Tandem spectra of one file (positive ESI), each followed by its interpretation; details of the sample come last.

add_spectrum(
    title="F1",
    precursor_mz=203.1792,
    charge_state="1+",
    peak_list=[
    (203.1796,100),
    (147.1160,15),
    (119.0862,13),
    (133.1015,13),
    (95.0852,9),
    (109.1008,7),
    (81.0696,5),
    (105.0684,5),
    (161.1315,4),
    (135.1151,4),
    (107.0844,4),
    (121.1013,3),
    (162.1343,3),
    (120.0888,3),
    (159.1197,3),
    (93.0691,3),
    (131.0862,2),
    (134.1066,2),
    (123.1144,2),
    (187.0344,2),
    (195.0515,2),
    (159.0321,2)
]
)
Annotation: Composition C15H23+; not identified further. Confidence 1.00. tR 8.1 min.
Peaks: 81.0696 = C6H9+; 93.0691 = C7H9+; 95.0852 = C7H11+; 105.0684 = C8H9+ loss of C7H14; 107.0844 = C8H11+ loss of C7H12; 109.1008 = C8H13+ loss of C7H10; 119.0862 = C9H11+ loss of C6H12; 121.1013 = C9H13+ loss of C6H10; 131.0862 = C10H11+ loss of C5H12; 133.1015 = C10H13+ loss of C5H10; 135.1151 = C10H15+ loss of C5H8; 147.1160 = C11H15+ loss of C4H8; 161.1315 = C12H17+ loss of C3H6; 203.1796 = C15H23+ (precursor)

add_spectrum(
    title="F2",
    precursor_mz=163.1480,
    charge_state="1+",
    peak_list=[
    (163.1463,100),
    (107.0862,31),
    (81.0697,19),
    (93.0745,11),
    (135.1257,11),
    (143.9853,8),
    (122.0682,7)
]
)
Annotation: Composition C12H19+; not identified further. Confidence 0.95. tR 8.1 min.
Peaks: 81.0697 = C6H9+ loss of C6H10; 107.0862 = C8H11+ loss of C4H8; 163.1463 = C12H19+ (precursor)

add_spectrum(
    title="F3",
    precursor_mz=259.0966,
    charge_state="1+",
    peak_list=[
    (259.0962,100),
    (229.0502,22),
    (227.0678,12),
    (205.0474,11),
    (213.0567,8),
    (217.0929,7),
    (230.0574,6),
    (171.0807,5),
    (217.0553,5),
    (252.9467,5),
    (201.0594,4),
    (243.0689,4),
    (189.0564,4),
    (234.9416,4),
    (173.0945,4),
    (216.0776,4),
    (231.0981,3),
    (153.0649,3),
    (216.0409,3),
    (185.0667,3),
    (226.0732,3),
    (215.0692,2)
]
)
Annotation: Composition C15H15O4+; not identified further. Confidence 1.00. tR 8.1 min.
Peaks: 171.0807 = C12H11O+ loss of C3H4O3; 173.0945 = C12H13O+ loss of C3H2O3; 205.0474 = C11H9O4+ loss of C4H6; 215.0692 = C13H11O3+ loss of C2H4O; 227.0678 = C14H11O3+ loss of CH4O; 229.0502 = C13H9O4+ loss of C2H6; 259.0962 = C15H15O4+ (precursor)
Ranked candidates for C15H14O4 [M+H]+: 0.15 Xanthoxyletin, COc1c2c(cc3oc(=O)ccc13)OC(C)(C)C=C2; 0.10 4-methoxy-8,8-dimethylpyrano[2,3-f]chromen-2-one, COc1cc(=O)oc2c3c(ccc12)OC(C)(C)C=C3; 0.08 5-Methoxyseselin, COc1cc2c(c3oc(=O)ccc13)C=CC(C)(C)O2; 0.06 Alloxanthoxyletin, COc1cc2oc(=O)ccc2c2c1C=CC(C)(C)O2; 0.61 something else

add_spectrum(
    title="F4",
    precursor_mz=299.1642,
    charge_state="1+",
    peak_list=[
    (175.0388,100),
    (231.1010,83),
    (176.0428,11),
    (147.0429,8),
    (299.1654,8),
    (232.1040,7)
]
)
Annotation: Ion C19H23O3+, likely [M+H]+ of C19H22O3; structure open. Confidence 0.97. tR 8.1 min.
Peaks: 147.0429 = C9H7O2+; 175.0388 = C10H7O3+; 231.1010 = C14H15O3+ loss of C5H8; 299.1654 = C19H23O3+ (precursor)
Ranked candidates for C19H22O3 [M+H]+: 0.31 8-(3',3'-dimethylallyl)-7-(3',3'-dimethylallyloxy)coumarin, CC(C)=CCOc1ccc2ccc(=O)oc2c1CC=C(C)C; 0.04 7-(3-methylbut-2-enoxy)-6-(3-methylbut-2-enyl)chromen-2-one, CC(C)=CCOc1cc2oc(=O)ccc2cc1CC=C(C)C; 0.65 something else

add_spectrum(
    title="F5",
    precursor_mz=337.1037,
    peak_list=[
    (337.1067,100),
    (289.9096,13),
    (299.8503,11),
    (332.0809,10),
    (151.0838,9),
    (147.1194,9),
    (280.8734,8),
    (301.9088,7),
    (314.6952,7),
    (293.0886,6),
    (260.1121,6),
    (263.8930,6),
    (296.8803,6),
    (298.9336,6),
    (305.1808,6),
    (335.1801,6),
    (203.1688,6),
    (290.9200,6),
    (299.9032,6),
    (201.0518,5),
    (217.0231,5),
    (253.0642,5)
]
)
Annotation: Not annotated. tR 8.3 min.

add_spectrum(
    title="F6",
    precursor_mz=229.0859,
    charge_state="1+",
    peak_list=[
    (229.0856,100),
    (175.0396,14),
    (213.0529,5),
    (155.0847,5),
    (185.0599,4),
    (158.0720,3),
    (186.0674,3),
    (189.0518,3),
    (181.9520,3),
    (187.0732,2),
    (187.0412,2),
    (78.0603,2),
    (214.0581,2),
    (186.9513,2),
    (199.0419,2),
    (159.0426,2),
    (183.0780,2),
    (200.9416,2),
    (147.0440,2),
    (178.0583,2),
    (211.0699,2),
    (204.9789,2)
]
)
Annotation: Composition C14H13O3+; not identified further. Confidence 1.00. tR 9.0 min.
Peaks: 147.0440 = C9H7O2+ loss of C5H6O; 155.0847 = C12H11+ loss of C2H2O3; 159.0426 = C10H7O2+ loss of C4H6O; 175.0396 = C10H7O3+ loss of C4H6; 185.0599 = C12H9O2+ loss of C2H4O; 187.0732 = C12H11O2+ loss of C2H2O; 213.0529 = C13H9O3+ loss of CH4; 229.0856 = C14H13O3+ (precursor)
Ranked candidates for C14H12O3 [M+H]+: 0.14 2-prop-1-en-2-yl-2,3-dihydrofuro[2,3-g]chromen-6-one, C=C(C)C1Cc2cc3oc(=O)ccc3cc2O1; 0.09 Seselin, CC1(C)C=Cc2c(ccc3ccc(=O)oc23)O1; 0.05 angenomalin, C=C(C)C1Cc2c(ccc3ccc(=O)oc23)O1; 0.72 something else

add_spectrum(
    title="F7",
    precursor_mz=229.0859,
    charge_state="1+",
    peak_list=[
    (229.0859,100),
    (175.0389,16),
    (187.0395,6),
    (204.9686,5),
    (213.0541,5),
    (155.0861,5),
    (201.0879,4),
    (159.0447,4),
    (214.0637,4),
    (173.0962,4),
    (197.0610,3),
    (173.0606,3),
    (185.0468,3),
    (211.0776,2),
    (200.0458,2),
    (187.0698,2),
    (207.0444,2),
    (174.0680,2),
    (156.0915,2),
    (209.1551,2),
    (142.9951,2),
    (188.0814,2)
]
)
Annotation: Composition C14H13O3+; not identified further. Confidence 0.99. tR 9.1 min.
Peaks: 155.0861 = C12H11+ loss of C2H2O3; 159.0447 = C10H7O2+ loss of C4H6O; 173.0606 = C11H9O2+ loss of C3H4O; 173.0962 = C12H13O+ loss of C2O2; 175.0389 = C10H7O3+ loss of C4H6; 187.0395 = C11H7O3+ loss of C3H6; 213.0541 = C13H9O3+ loss of CH4; 229.0859 = C14H13O3+ (precursor)
Ranked candidates for C14H12O3 [M+H]+: 0.06 2-prop-1-en-2-yl-2,3-dihydrofuro[2,3-g]chromen-6-one, C=C(C)C1Cc2cc3oc(=O)ccc3cc2O1; 0.05 Seselin, CC1(C)C=Cc2c(ccc3ccc(=O)oc23)O1; 0.04 2,2-dimethylpyrano[2,3-b]chromen-5-one, CC1(C)C=Cc2c(oc3ccccc3c2=O)O1; 0.85 something else

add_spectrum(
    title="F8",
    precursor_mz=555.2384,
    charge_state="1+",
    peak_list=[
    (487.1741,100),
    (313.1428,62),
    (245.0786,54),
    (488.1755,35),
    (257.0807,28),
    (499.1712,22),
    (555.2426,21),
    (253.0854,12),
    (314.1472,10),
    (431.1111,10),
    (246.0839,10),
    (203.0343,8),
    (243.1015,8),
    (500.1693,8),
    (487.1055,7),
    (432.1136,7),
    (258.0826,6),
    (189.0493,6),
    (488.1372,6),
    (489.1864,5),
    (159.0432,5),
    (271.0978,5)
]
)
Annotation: Ion C34H35O7+, likely [M+H]+ of C34H34O7; structure open. Confidence 0.91. tR 9.6 min.
Peaks: 159.0432 = C10H7O2+; 203.0343 = C11H7O4+; 243.1015 = C15H15O3+; 245.0786 = C14H13O4+; 253.0854 = C16H13O3+; 257.0807 = C15H13O4+; 271.0978 = C16H15O4+; 313.1428 = C19H21O4+; 431.1111 = C25H19O7+; 487.1741 = C29H27O7+ loss of C5H8; 489.1864 = C29H29O7+ loss of C5H6; 499.1712 = C30H27O7+ loss of C4H8; 555.2426 = C34H35O7+ (precursor)

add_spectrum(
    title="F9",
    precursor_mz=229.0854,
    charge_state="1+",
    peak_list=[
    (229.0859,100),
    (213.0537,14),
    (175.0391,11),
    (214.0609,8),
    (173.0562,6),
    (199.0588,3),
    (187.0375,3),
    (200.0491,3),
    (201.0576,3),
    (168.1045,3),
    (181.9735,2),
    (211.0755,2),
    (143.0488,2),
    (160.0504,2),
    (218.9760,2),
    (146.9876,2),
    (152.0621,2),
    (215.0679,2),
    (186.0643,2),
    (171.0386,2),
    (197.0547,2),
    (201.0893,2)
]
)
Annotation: Composition C14H13O3+; not identified further. Confidence 0.99. tR 9.9 min.
Peaks: 143.0488 = C10H7O+ loss of C4H6O2; 175.0391 = C10H7O3+ loss of C4H6; 187.0375 = C11H7O3+ loss of C3H6; 201.0893 = C13H13O2+ loss of CO; 211.0755 = C14H11O2+ loss of H2O; 213.0537 = C13H9O3+ loss of CH4; 215.0679 = C13H11O3+ loss of CH2; 229.0859 = C14H13O3+ (precursor)
Ranked candidates: 0.24 Seselin, CC1(C)C=Cc2c(ccc3ccc(=O)oc23)O1 as [M+H]+; 0.04 Marmesin, CC(C)(O)C1Cc2cc3ccc(=O)oc3cc2O1 as [M+H-H2O]+; 0.72 something else

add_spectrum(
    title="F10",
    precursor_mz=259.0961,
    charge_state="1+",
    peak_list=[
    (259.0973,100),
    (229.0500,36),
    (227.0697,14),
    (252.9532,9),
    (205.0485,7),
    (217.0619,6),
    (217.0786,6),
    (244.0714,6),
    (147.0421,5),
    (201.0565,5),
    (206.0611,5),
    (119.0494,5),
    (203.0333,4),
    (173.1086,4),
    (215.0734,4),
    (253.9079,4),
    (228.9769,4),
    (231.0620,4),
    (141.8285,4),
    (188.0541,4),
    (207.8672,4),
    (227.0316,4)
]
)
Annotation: Composition C15H15O4+; not identified further. Confidence 0.99. tR 10.9 min.
Peaks: 119.0494 = C8H7O+; 147.0421 = C9H7O2+; 203.0333 = C11H7O4+ loss of C4H8; 205.0485 = C11H9O4+ loss of C4H6; 227.0697 = C14H11O3+ loss of CH4O; 229.0500 = C13H9O4+ loss of C2H6; 259.0973 = C15H15O4+ (precursor)
Ranked candidates for C15H14O4 [M+H]+: 0.16 Xanthoxyletin, COc1c2c(cc3oc(=O)ccc13)OC(C)(C)C=C2; 0.13 5-Methoxyseselin, COc1cc2c(c3oc(=O)ccc13)C=CC(C)(C)O2; 0.04 6-methoxy-8,8-dimethyl-2H,8H-pyrano[3,2-g]chromen-2-one, COC1=CC(C)(C)Oc2cc3oc(=O)ccc3cc21; 0.04 Alloxanthoxyletin, COc1cc2oc(=O)ccc2c2c1C=CC(C)(C)O2; 0.63 something else

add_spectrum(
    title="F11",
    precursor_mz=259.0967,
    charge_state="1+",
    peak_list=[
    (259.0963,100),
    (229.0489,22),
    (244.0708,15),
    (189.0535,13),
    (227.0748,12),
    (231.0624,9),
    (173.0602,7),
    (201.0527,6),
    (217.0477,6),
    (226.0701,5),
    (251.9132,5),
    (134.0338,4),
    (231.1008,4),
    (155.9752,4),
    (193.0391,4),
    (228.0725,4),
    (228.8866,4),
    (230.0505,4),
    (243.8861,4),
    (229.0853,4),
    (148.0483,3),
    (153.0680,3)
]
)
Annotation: Composition C15H15O4+; not identified further. Confidence 1.00. tR 11.4 min.
Peaks: 153.0680 = C12H9+; 173.0602 = C11H9O2+ loss of C4H6O2; 189.0535 = C11H9O3+ loss of C4H6O; 201.0527 = C12H9O3+ loss of C3H6O; 217.0477 = C12H9O4+ loss of C3H6; 229.0489 = C13H9O4+ loss of C2H6; 229.0853 = C14H13O3+ loss of CH2O; 231.0624 = C13H11O4+ loss of C2H4; 231.1008 = C14H15O3+ loss of CO; 259.0963 = C15H15O4+ (precursor)
Ranked candidates for C15H14O4 [M+H]+: 0.11 5-Methoxyseselin, COc1cc2c(c3oc(=O)ccc13)C=CC(C)(C)O2; 0.07 4-methoxy-8,8-dimethylpyrano[2,3-f]chromen-2-one, COc1cc(=O)oc2c3c(ccc12)OC(C)(C)C=C3; 0.05 Alloxanthoxyletin, COc1cc2oc(=O)ccc2c2c1C=CC(C)(C)O2; 0.77 something else

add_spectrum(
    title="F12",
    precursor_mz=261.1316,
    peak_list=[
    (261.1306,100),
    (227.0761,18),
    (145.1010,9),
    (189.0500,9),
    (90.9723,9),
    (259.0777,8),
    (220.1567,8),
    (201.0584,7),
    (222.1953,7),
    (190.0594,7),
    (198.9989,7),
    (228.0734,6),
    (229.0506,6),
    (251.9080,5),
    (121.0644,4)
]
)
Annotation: No annotation. tR 13.2 min.

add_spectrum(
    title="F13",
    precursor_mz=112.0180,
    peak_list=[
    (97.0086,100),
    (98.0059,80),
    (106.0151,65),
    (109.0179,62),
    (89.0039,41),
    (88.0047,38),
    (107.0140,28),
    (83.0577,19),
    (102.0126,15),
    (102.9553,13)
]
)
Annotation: Unassigned. tR 13.7 min.

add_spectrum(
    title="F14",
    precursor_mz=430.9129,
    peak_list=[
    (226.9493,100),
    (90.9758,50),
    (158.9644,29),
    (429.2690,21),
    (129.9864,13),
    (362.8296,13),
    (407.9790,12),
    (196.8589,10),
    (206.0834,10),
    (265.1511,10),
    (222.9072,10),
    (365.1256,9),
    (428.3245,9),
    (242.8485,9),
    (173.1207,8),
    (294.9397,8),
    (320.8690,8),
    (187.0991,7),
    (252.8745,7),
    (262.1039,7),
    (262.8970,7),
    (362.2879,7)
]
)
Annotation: Unknown. tR 13.7 min.

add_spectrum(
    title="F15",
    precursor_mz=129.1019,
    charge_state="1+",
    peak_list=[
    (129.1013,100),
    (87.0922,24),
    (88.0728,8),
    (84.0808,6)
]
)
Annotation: Composition C6H13N2O+; not identified further. Confidence 0.99. tR 14.6 min.
Peaks: 84.0808 = C5H10N+ loss of CH3NO; 87.0922 = C4H11N2+ loss of C2H2O; 129.1013 = C6H13N2O+ (precursor)

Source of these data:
Species: Citrus sinensis
Mass spectrometer: maXis 4G
Preparation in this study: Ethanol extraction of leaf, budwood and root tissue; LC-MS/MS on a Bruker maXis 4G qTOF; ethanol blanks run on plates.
Extract: ethanol
Material: Roots
Strain: Hamlin scion
Title: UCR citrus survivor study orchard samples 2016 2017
